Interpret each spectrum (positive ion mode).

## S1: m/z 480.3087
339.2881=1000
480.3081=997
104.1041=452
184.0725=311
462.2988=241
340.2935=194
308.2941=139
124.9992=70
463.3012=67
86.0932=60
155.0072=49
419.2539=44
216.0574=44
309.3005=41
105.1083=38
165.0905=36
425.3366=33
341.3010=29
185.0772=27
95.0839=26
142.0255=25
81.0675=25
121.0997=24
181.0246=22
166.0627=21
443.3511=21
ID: Composition C23H47NO7P+; not identified further. Likely class: Glycerophospholipids. Retention 468 s.
Fragment ions: 480.3081 = C23H47NO7P+ precursor | 419.2539 = C21H40O6P+ | 339.2881 = C21H39O3+ | 308.2941 = C20H38NO+ | 184.0725 = C5H15NO4P+ | 124.9992 = C2H6O4P+

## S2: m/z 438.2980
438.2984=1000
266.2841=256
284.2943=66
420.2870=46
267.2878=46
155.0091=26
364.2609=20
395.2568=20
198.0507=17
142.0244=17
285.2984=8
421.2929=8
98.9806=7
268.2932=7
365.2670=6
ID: Tentative: LPE O-16:1 (C21H44NO6P, [M+H]+). Compound class: ether lysophosphatidylethanolamine. Retention 469 s.
Fragment ions: 438.2984 = C21H45NO6P+ precursor | 420.2870 = C21H43NO5P+ | 364.2609 = C18H39NO4P+ | 284.2943 = C18H38NO+ | 266.2841 = C18H36N+ | 198.0507 = C5H13NO5P+ | 155.0091 = C3H8O5P+ | 142.0244 = C2H9NO4P+

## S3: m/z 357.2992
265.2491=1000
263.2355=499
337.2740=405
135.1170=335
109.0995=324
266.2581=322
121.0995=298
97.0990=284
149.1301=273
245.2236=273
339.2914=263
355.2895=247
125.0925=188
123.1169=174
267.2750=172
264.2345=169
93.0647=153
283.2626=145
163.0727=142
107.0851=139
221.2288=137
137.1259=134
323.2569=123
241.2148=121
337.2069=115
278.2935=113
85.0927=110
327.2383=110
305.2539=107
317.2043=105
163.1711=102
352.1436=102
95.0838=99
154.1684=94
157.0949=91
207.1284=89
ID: Composition C21H41O4+; not identified further. Retention 475 s.
Fragment ions: 323.2569 = C20H35O3+ | 283.2626 = C18H35O2+ | 265.2491 = C18H33O+ | 263.2355 = C18H31O+ | 245.2236 = C18H29+ | 241.2148 = C15H29O2+ | 135.1170 = C10H15+ | 123.1169 = C9H15+ | 121.0995 = C9H13+ | 109.0995 = C8H13+ | 107.0851 = C8H11+ | 95.0838 = C7H11+

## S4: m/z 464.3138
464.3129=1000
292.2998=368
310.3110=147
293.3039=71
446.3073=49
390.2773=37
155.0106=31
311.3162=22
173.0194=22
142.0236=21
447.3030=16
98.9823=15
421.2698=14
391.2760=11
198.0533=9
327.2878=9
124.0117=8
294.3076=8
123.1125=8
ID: Ion C23H47NO6P+, likely [M+H]+ of C23H46NO6P; structure open. Likely class: Glycerophospholipids. Retention 481 s.
Structure candidates for C23H46NO6P [M+H]+, most likely first: CCCCCC=CCC=CCCCCCCCCNCCOP(=O)(O)OCC(O)CO (in silico) (14%) | not listed (86%)
Fragment ions: 464.3129 = C23H47NO6P+ precursor | 390.2773 = C20H41NO4P+ | 292.2998 = C20H38N+ | 173.0194 = C3H10O6P+

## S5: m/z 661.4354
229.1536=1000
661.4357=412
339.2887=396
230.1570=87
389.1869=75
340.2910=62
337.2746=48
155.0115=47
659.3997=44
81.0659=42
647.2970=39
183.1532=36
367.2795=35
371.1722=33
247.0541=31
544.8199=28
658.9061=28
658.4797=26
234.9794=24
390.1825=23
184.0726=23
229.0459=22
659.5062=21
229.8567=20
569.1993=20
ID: No confident match or formula. Retention 481 s.

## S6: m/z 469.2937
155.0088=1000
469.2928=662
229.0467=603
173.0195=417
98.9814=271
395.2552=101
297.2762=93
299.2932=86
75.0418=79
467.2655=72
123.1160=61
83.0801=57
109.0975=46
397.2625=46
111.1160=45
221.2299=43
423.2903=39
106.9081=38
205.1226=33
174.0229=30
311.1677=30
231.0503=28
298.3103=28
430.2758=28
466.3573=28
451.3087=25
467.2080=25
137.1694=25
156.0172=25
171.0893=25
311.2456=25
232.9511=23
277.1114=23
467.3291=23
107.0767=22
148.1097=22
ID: Lipid LPG O-16:1 (C22H45O8P, [M+H]+); chains and positions are not fixed. Retention 490 s.
Fragment ions: 469.2928 = C22H46O8P+ precursor | 395.2552 = C19H40O6P+ | 299.2932 = C19H39O2+ | 297.2762 = C19H37O2+ | 173.0195 = C3H10O6P+ | 155.0088 = C3H8O5P+ | 123.1160 = C9H15+ | 111.1160 = C8H15+

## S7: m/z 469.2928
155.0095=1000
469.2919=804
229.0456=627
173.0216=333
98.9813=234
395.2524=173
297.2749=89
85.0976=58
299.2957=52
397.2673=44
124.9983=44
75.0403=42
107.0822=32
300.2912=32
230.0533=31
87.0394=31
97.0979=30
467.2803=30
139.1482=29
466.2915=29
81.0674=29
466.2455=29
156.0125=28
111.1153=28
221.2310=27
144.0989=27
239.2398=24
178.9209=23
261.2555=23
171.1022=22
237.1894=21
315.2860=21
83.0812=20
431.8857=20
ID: Lipid LPG O-16:1 (C22H45O8P, [M+H]+); chains and positions are not fixed. Retention 491 s.
Fragment ions: 469.2919 = C22H46O8P+ precursor | 397.2673 = C19H42O6P+ | 395.2524 = C19H40O6P+ | 297.2749 = C19H37O2+ | 229.0456 = C6H14O7P+ | 155.0095 = C3H8O5P+ | 124.9983 = C2H6O4P+

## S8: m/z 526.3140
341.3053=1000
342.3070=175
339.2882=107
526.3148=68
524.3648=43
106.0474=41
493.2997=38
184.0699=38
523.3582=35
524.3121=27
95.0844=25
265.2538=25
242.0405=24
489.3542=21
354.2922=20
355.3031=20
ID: Composition C24H49NO9P+; not identified further. Likely class: Glycerophospholipids. Retention 492 s.
Fragment ions: 526.3148 = C24H49NO9P+ precursor | 341.3053 = C21H41O3+ | 339.2882 = C21H39O3+

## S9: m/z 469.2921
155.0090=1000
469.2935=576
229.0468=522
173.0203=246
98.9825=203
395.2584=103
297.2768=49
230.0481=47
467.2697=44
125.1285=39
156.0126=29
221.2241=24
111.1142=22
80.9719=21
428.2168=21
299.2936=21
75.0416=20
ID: Lipid LPG O-16:1 (C22H45O8P, [M+H]+); chains and positions are not fixed. Retention 493 s.
Fragment ions: 469.2935 = C22H46O8P+ precursor | 297.2768 = C19H37O2+ | 173.0203 = C3H10O6P+ | 155.0090 = C3H8O5P+ | 98.9825 = H4O4P+

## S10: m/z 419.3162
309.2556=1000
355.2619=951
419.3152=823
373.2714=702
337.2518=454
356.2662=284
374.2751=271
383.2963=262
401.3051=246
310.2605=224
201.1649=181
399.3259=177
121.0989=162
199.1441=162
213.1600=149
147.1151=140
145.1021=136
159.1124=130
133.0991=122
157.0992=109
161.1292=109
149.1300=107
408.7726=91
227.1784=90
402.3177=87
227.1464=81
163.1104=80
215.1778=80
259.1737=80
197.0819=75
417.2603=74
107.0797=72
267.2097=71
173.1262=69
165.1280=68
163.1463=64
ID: Ion C26H43O4+, likely [M+H]+ of C26H42O4; structure open. Likely class: Steroids and steroid derivatives. Retention 493 s.
Structure candidates for C26H42O4 [M+H]+, most likely first: CCOC(=O)CCC(C)C1CCC2C3CCC4CC(O)CCC4(C)C3CC(=O)C12C (in silico) (10%) | not listed (90%)
Fragment ions: 419.3152 = C26H43O4+ precursor | 401.3051 = C26H41O3+ | 373.2714 = C24H37O3+ | 355.2619 = C24H35O2+ | 337.2518 = C24H33O+ | 309.2556 = C23H33+ | 227.1784 = C17H23+ | 215.1778 = C16H23+ | 163.1463 = C12H19+ | 163.1104 = C11H15O+ | 157.0992 = C12H13+ | 147.1151 = C11H15+ | 133.0991 = C10H13+

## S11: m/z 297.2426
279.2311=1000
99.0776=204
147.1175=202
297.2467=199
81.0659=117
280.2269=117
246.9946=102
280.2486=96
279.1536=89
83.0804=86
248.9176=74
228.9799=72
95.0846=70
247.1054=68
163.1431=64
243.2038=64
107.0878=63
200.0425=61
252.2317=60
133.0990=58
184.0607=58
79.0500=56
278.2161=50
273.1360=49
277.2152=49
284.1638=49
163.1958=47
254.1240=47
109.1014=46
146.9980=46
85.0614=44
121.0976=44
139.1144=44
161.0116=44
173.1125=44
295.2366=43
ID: Composition C18H33O3+; not identified further. Likely class: Fatty Acyls. Retention 494 s.
Fragment ions: 279.2311 = C18H31O2+ | 109.1014 = C8H13+ | 95.0846 = C7H11+

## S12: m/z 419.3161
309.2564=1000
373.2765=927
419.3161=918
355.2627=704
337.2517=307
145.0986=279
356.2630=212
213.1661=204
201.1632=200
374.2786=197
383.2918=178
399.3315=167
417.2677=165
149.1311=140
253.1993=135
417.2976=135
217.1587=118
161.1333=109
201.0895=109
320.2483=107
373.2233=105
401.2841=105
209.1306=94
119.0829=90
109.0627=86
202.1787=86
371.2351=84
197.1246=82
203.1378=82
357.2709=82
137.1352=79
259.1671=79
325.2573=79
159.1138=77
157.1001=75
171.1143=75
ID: Ion C26H43O4+, likely [M+H]+ of C26H42O4; structure open. Likely class: Steroids and steroid derivatives. Retention 494 s.
Structure candidates for C26H42O4 [M+H]+, most likely first: CCOC(=O)CCC(C)C1CCC2C3CCC4CC(O)CCC4(C)C3CC(=O)C12C (in silico) (10%) | not listed (90%)
Fragment ions: 419.3161 = C26H43O4+ precursor | 383.2918 = C26H39O2+ | 355.2627 = C24H35O2+ | 337.2517 = C24H33O+ | 320.2483 = C24H32+• | 309.2564 = C23H33+ | 259.1671 = C17H23O2+ | 217.1587 = C15H21O+ | 209.1306 = C16H17+ | 201.1632 = C15H21+ | 201.0895 = C13H13O2+ | 157.1001 = C12H13+ | 149.1311 = C11H17+

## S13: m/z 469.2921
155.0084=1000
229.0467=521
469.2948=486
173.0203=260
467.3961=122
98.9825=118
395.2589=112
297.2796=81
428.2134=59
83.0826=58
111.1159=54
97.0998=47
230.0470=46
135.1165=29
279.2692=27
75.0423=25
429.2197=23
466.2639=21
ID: Lipid LPG O-16:1 (C22H45O8P, [M+H]+); chains and positions are not fixed. Retention 496 s.
Fragment ions: 469.2948 = C22H46O8P+ precursor | 173.0203 = C3H10O6P+ | 155.0084 = C3H8O5P+ | 111.1159 = C8H15+ | 98.9825 = H4O4P+ | 97.0998 = C7H13+

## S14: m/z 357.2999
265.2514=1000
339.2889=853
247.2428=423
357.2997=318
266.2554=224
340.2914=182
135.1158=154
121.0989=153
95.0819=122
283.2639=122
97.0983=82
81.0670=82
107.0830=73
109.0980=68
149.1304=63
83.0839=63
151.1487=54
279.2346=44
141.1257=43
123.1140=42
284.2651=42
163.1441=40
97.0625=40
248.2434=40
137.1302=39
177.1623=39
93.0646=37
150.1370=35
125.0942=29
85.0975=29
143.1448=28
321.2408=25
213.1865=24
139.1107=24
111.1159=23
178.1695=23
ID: MG 18:1, C21H40O4, [M+H]+ (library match). Double-bond position and branching are not determined. Belongs to monoacylglycerol. Retention 497 s.
Fragment ions: 357.2997 = C21H41O4+ precursor | 339.2889 = C21H39O3+ | 265.2514 = C18H33O+ | 177.1623 = C13H21+ | 149.1304 = C11H17+ | 139.1107 = C9H15O+ | 135.1158 = C10H15+ | 125.0942 = C8H13O+ | 111.1159 = C8H15+ | 83.0839 = C6H11+

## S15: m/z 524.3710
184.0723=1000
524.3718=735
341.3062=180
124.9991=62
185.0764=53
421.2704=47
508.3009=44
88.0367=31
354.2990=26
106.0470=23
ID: Composition C26H55NO7P+; not identified further. Likely class: Glycerophospholipids. Retention 500 s.
Fragment ions: 524.3718 = C26H55NO7P+ precursor | 421.2704 = C21H42O6P+ | 341.3062 = C24H39N+• | 184.0723 = C5H15NO4P+ | 124.9991 = C2H6O4P+

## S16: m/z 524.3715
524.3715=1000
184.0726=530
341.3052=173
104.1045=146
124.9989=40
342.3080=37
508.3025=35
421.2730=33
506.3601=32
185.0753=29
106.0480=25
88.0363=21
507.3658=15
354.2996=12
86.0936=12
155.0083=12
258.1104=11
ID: [M+H]+ of C26H54NO7P. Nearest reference: LPC 18:0; the fit is partial. The spectrum gives chain length, not branching or attachment site. Retention 507 s.
Fragment ions: 524.3715 = C26H55NO7P+ precursor | 506.3601 = C26H53NO6P+ | 184.0726 = C5H15NO4P+ | 124.9989 = C2H6O4P+

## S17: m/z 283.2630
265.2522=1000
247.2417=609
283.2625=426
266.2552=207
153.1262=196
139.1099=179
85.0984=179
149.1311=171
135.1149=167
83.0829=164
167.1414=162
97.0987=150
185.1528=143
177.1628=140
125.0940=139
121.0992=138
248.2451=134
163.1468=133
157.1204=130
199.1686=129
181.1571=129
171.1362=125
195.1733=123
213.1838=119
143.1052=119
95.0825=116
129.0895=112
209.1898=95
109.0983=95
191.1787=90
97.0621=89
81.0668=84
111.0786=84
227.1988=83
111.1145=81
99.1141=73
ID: Composition C18H35O2+; not identified further. Retention 510 s.
Fragment ions: 283.2625 = C18H35O2+ precursor | 265.2522 = C18H33O+ | 247.2417 = C18H31+ | 227.1988 = C14H27O2+ | 213.1838 = C13H25O2+ | 209.1898 = C14H25O+ | 199.1686 = C12H23O2+ | 195.1733 = C13H23O+ | 185.1528 = C11H21O2+ | 181.1571 = C12H21O+ | 171.1362 = C10H19O2+ | 167.1414 = C11H19O+ | 157.1204 = C9H17O2+ | 153.1262 = C10H17O+ | 149.1311 = C11H17+ | 143.1052 = C8H15O2+ | 139.1099 = C9H15O+ | 135.1149 = C10H15+ | 129.0895 = C7H13O2+ | 121.0992 = C9H13+ | 111.0786 = C7H11O+

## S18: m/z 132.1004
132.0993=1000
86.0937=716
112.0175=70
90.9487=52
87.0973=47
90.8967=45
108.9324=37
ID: No annotation. Retention 518 s.

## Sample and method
Organism: Mus musculus
Acquired on: maXis
Run details: health: NASH, HCC, no IgA; extract: ethanol-water (9:1); time: 11 months; material: feces; genotype: Iga knockout; treatment: high-fat diet; method: reverse phase C18, ESI positive, maXis Impact HD; strain: C57Bl/6; antibiotics: none
Dataset: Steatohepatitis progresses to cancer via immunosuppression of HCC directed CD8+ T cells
